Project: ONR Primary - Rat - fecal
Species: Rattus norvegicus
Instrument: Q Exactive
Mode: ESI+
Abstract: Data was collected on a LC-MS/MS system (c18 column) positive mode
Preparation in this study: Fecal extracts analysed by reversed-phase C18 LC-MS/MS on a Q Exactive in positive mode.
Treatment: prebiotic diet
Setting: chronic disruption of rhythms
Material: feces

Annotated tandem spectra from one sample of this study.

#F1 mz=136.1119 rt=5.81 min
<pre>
55.0186	1
67.0547	2 "C5H7+ (C4H7N lost)"
79.0544	3 "C6H7+ (C3H7N lost)"
81.0701	3 "C6H9+ (C3H5N lost)"
93.0700	3 "C7H9+ (C2H5N lost)"
95.0490	1
95.0854	3 "C7H11+ (C2H3N lost)"
107.0857	7 "C8H11+ (CH3N lost)"
109.0648	2
121.0885	13 "C8H11N+•"
136.1121	100 "precursor"
</pre>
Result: Composition C9H14N+; not identified further. (p = 1.00)

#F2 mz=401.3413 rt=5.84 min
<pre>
81.0701	30 "C6H9+"
95.0856	35 "C7H11+"
107.0849	27 "C8H11+"
109.1013	40 "C8H13+"
121.1014	28 "C9H13+"
133.1014	16 "C10H13+"
135.1169	44 "C10H15+"
145.1007	12 "C11H13+"
147.1165	30 "C11H15+"
149.0964	34 "C10H13O+"
149.1328	11 "C11H17+"
159.1169	11 "C12H15+"
161.1323	11 "C12H17+"
215.1794	10 "C16H23+"
229.1946	10 "C17H25+"
255.2111	11 "C19H27+"
319.1207	16
401.3415	100 "precursor"
</pre>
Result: Composition C27H45O2+; not identified further. Class: Steroids and steroid derivatives. (p = 1.00)

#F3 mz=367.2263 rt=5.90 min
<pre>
81.0701	5 "C6H9+"
95.0855	9 "C7H11+"
109.1013	4 "C8H13+"
121.1013	13 "C9H13+"
147.1169	5 "C11H15+"
171.0809	18 "C12H11O+"
173.0964	100 "C12H13O+"
174.0994	4
181.1222	4 "C11H17O2+"
199.1115	11 "C14H15O+"
211.1122	4
213.1279	3
225.1275	16 "C16H17O+"
237.1275	5 "C17H17O+"
239.1433	5 "C17H19O+"
251.1438	4 "C18H19O+"
331.2064	14 "C24H27O+ (2 H2O lost)"
349.2173	4 "C24H29O2+ (H2O lost)"
</pre>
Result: Composition C24H31O3+; not identified further. (p = 1.00)

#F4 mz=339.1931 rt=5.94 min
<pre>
66.9024	2
119.0858	2
159.1185	2
183.1971	2
211.1484	5 "C16H19+"
222.8533	2
253.1951	12 "C19H25+ (CH3NaO3 lost)"
299.1995	4
321.1824	100 "C20H26NaO2+ (H2O lost)"
321.2593	5
322.1861	10
339.1934	16 "precursor"
</pre>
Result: C20H28NaO3+; most likely C20H28O3 as [M+Na]+. No structure assigned. (p = 0.91).
Chance of each structure for C20H28O3 [M+Na]+: CC(C)(O)c1ccc2c(c1)CCC1C(C)(C(=O)O)CCCC21C 46%; CC(C)c1ccc2c(c1)C(O)CC1C(C)(C(=O)O)CCCC21C 10%; none of these 44%

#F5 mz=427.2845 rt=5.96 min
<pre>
81.0700	5 "C6H9+"
93.0699	2
95.0854	4 "C7H11+"
105.0703	1
107.0855	4 "C8H11+"
109.1014	2
119.0859	1
121.1011	2
133.1009	1
135.1169	2
141.0551	2
147.1169	2
149.0963	79 "C10H13O+"
150.0999	2
159.1177	1
161.1326	1
189.1279	1
427.2842	100 "precursor"
</pre>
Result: Ion formula probably C27H39O4+. (p = 0.73)

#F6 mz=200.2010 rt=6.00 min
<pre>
57.0703	4 "C4H9+"
64.9778	6
74.0968	65 "C4H12N+"
75.1001	5
88.0759	20 "C4H10NO+"
90.9769	22
100.0759	20 "C5H10NO+"
102.0915	9 "C5H12NO+ (C7H14 lost)"
117.9595	36
132.0669	4
135.9701	4
137.9843	4
143.8569	4
158.1541	17 "C9H20NO+ (C3H6 lost)"
172.9760	4
200.2011	100 "precursor"
</pre>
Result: C12H26NO+; most likely C12H25NO as [M+H]+. No structure assigned. (p = 0.96).
Chance of each structure for C12H25NO [M+H]+: N,N-diethyloctanamide, CCCCCCCC(=O)N(CC)CC 34%; N-methyl-N-propyloctanamide, CCCCCCCC(=O)N(C)CCC 8%; Dodecanamide, CCCCCCCCCCCC(N)=O 3%; none of these 55%

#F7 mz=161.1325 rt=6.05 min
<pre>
55.0547	2
67.0546	7 "C5H7+ (C7H10 lost)"
69.0703	4 "C5H9+ (C7H8 lost)"
79.0546	5 "C6H7+ (C6H10 lost)"
81.0702	18 "C6H9+ (C6H8 lost)"
83.9680	1
91.0544	22 "C7H7+ (C5H10 lost)"
93.0700	15 "C7H9+ (C5H8 lost)"
95.0857	8 "C7H11+ (C5H6 lost)"
105.0700	54 "C8H9+ (C4H8 lost)"
107.0858	4 "C8H11+ (C4H6 lost)"
117.0701	1
119.0858	49 "C9H11+ (C3H6 lost)"
119.9566	1
133.1014	33 "C10H13+ (C2H4 lost)"
134.1046	1
161.1328	100 "precursor"
</pre>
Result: Composition C12H17+; not identified further. (p = 0.99)

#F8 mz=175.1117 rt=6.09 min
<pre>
67.8878	1
85.0437	1
93.0701	3 "C7H9+ (C5H6O lost)"
95.0857	3 "C7H11+ (C5H4O lost)"
105.0700	4 "C8H9+ (C4H6O lost)"
107.0864	2 "C8H11+ (C4H4O lost)"
119.0858	11 "C9H11+ (C3H4O lost)"
130.0326	3
132.0808	2
133.1015	8 "C10H13+ (C2H2O lost)"
135.0441	2
147.1170	10 "C11H15+ (CO lost)"
151.9397	2
160.0889	3 "C11H12O+•"
163.8165	2
175.1120	100 "precursor"
</pre>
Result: Composition C12H15O+; not identified further. (p = 0.99)

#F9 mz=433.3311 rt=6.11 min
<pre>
81.0701	9 "C6H9+"
95.0858	8 "C7H11+"
98.9846	28
109.1014	9 "C8H13+"
111.8417	8
121.1019	7 "C9H13+"
135.0801	9 "C9H11O+"
149.0603	15 "C9H9O2+"
165.0913	100 "C10H13O2+"
203.1072	10 "C13H15O2+"
205.1221	9 "C13H17O2+"
207.1381	8 "C13H19O2+"
216.1465	8
239.1441	8
257.1540	28
275.1641	52 "C17H23O3+"
415.3228	7 "C27H43O3+ (H2O lost)"
433.3305	12 "precursor"
</pre>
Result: Composition C27H45O4+; not identified further. (p = 0.96)

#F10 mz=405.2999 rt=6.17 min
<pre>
95.0856	14 "C7H11+"
107.0857	30 "C8H11+"
119.0858	14 "C9H11+"
121.1011	19 "C9H13+"
133.1013	13 "C10H13+"
147.1171	28 "C11H15+"
159.1171	14 "C12H15+"
161.1330	21 "C12H17+"
201.1636	18 "C15H21+"
213.1643	13 "C16H21+"
215.1800	74 "C16H23+"
309.2581	33 "C23H33+ (C2H8O4 lost)"
319.2422	15 "C24H31+ (CH10O4 lost)"
327.2684	100 "C23H35O+ (C2H6O3 lost)"
328.2710	14
337.2537	27 "C24H33O+ (CH8O3 lost)"
355.2640	52 "C24H35O2+ (CH6O2 lost)"
373.2742	40 "C24H37O3+ (CH4O lost)"
</pre>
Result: Level 3: C25H40O4 | [M+H]+ | methyl (3alpha)-3-hydroxy-12-oxocholan-24-oate or isomer | COC(=O)CCC(C)C1CCC2C3CCC4CC(O)CCC4(C)C3CC(=O)C12C. Class: Steroids and steroid derivatives.

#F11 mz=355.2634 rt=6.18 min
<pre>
81.0703	10 "C6H9+"
95.0858	9 "C7H11+"
107.0859	20 "C8H11+"
109.1013	10 "C8H13+"
119.0864	7 "C9H11+"
121.1013	11 "C9H13+"
133.1015	10 "C10H13+"
135.1172	7 "C10H15+"
145.1011	10 "C11H13+"
147.1167	10 "C11H15+"
149.1333	6 "C11H17+"
159.1172	10 "C12H15+"
161.1323	18 "C12H17+"
185.1329	7 "C14H17+"
213.1654	7
309.2569	11 "C23H33+ (CH2O2 lost)"
337.2533	10 "C24H33O+ (H2O lost)"
355.2633	100 "precursor"
</pre>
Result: Composition C24H35O2+; not identified further. Class: Steroids and steroid derivatives. May be an in-source fragment. (p = 1.00) Co-elutes with F10, which gives this ion as a fragment: possibly formed in the source.

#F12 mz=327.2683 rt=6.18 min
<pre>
81.0700	5 "C6H9+"
93.0699	6 "C7H9+"
95.0857	5 "C7H11+"
107.0858	12 "C8H11+"
121.1016	11 "C9H13+"
133.1015	6 "C10H13+"
145.1022	11 "C11H13+"
147.1169	22 "C11H15+"
149.1320	11 "C11H17+"
161.1330	21 "C12H17+"
163.1476	5 "C12H19+"
199.1487	11 "C15H19+"
201.1641	13 "C15H21+"
213.1651	5
215.1799	100 "C16H23+"
216.1834	7
309.2572	31 "C23H33+ (H2O lost)"
327.2686	93 "precursor"
</pre>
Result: Composition C23H35O+; not identified further. Class: Steroids and steroid derivatives. (p = 1.00) May be an in-source fragment of F10.

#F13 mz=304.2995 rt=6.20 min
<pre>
58.0657	19 "C3H8N+"
90.9768	4
91.0544	54 "C7H7+"
92.0576	1
139.9197	1
168.8174	1
180.1017	1
212.2374	26 "C14H30N+ (C7H8 lost)"
213.2417	1
304.2999	100 "precursor"
</pre>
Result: Composition C21H38N+; not identified further. Class: Benzene and substituted derivatives. (p = 1.00)

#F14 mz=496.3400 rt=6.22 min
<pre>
54.9756	1
59.9266	1
60.0813	5 "C3H10N+"
71.0860	1
86.0966	20 "C5H12N+"
89.9903	1
104.1071	87 "C5H14NO+"
105.1105	2
109.1014	1
125.0000	8 "C2H6O4P+"
128.9703	1
184.0735	100 "C5H15NO4P+"
258.3104	1
313.2756	1
455.3127	2
470.7592	1
478.3281	3
496.3418	14 "precursor"
</pre>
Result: Lipid: LPC 16:0 (C24H50NO7P, [M+H]+).

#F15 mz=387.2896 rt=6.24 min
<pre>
81.0701	37 "C6H9+"
95.0857	25 "C7H11+"
105.0700	40 "C8H9+"
107.0858	22 "C8H11+"
115.0755	24 "C6H11O2+"
133.1013	47 "C10H13+"
135.1169	25 "C10H15+"
145.1015	24 "C11H13+"
147.1168	31 "C11H15+"
159.1172	100 "C12H15+"
161.1324	45 "C12H17+"
173.1330	30 "C13H17+"
199.1484	29 "C15H19+"
319.2402	26
337.2524	39 "C24H33O+ (CH6O2 lost)"
355.2643	21 "C24H35O2+ (CH4O lost)"
369.2792	78 "C25H37O2+ (H2O lost)"
387.2917	62 "precursor"
</pre>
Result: Composition C25H39O3+; not identified further. Class: Steroids and steroid derivatives. (p = 1.00)

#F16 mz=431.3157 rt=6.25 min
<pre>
57.0704	9 "C4H9+"
69.0703	33 "C5H9+"
81.0702	34 "C6H9+"
83.0857	45 "C6H11+"
90.9769	13
93.0700	39 "C7H9+"
95.0856	34 "C7H11+"
97.1014	9 "C7H13+"
107.0855	30 "C8H11+"
109.1013	16 "C8H13+"
111.0806	17 "C7H11O+"
121.1013	20 "C9H13+"
149.1327	45 "C11H17+"
158.9644	10
167.1436	9 "C11H19O+"
263.1636	22 "C16H23O3+"
265.1790	12 "C16H25O3+"
431.3158	100 "precursor"
</pre>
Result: Composition C27H43O4+; not identified further. (p = 0.95)

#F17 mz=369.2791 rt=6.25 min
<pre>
81.0701	28 "C6H9+"
93.0701	18 "C7H9+"
95.0857	24 "C7H11+"
105.0700	40 "C8H9+"
107.0855	20 "C8H11+"
115.0756	25 "C6H11O2+"
119.0857	23 "C9H11+"
121.1010	16 "C9H13+"
131.0856	27 "C10H11+"
133.1012	42 "C10H13+"
145.1013	36 "C11H13+"
147.1170	34 "C11H15+"
159.1171	92 "C12H15+"
161.1327	38 "C12H17+"
173.1325	35 "C13H17+"
199.1485	24 "C15H19+"
213.1643	25 "C16H21+"
369.2792	100 "precursor"
</pre>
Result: Composition C25H37O2+; not identified further. Class: Steroids and steroid derivatives. (p = 1.00) Co-elutes with F15, which gives this ion as a fragment: possibly formed in the source.

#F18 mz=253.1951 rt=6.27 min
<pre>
57.0706	3 "C4H9+"
95.0860	4 "C7H11+"
141.0697	3 "C11H9+"
155.0858	3 "C12H11+ (C7H14 lost)"
159.1170	15 "C12H15+ (C7H10 lost)"
169.1022	5 "C13H13+ (C6H12 lost)"
171.1172	3 "C13H15+ (C6H10 lost)"
183.1164	9 "C14H15+ (C5H10 lost)"
197.1322	5 "C15H17+ (C4H8 lost)"
211.1486	13 "C16H19+ (C3H6 lost)"
227.2595	2
253.1951	100 "precursor"
</pre>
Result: Composition C19H25+; not identified further. May be an in-source fragment. (p = 1.00)

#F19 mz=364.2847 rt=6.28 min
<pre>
57.0706	4 "C4H9+"
71.0859	6 "C5H11+"
81.0705	4
83.0975	3
91.9102	4
104.9419	3
105.0703	4 "C8H9+"
107.0493	100 "C7H7O+"
133.0648	27 "C9H9O+"
151.0759	4 "C9H11O2+"
168.1018	70 "C9H14NO2+"
206.8491	4
302.9468	3
323.2011	6
346.2756	7 "C22H36NO2+ (H2O lost)"
364.2882	15 "precursor"
</pre>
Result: C22H38NO3+; most likely C22H37NO3 as [M+H]+. No structure assigned. (p = 0.98).
Chance of each structure for C22H37NO3 [M+H]+: CCCCCCCCCCCCC(=O)NC(CO)Cc1ccc(O)cc1 (in silico) 23%; none of these 77%

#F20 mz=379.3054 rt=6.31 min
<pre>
57.0704	25 "C4H9+"
71.0858	31 "C5H11+"
73.0651	4
85.1014	26 "C6H13+"
89.0599	100 "C4H9O2+"
117.1387	2
119.0055	2
133.0861	41 "C6H13O3+"
177.1125	4
196.0841	3
239.1502	4
301.2170	5
307.3745	3
</pre>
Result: Composition C20H43O6+; not identified further. Class: Organooxygen compounds. (p = 1.00)
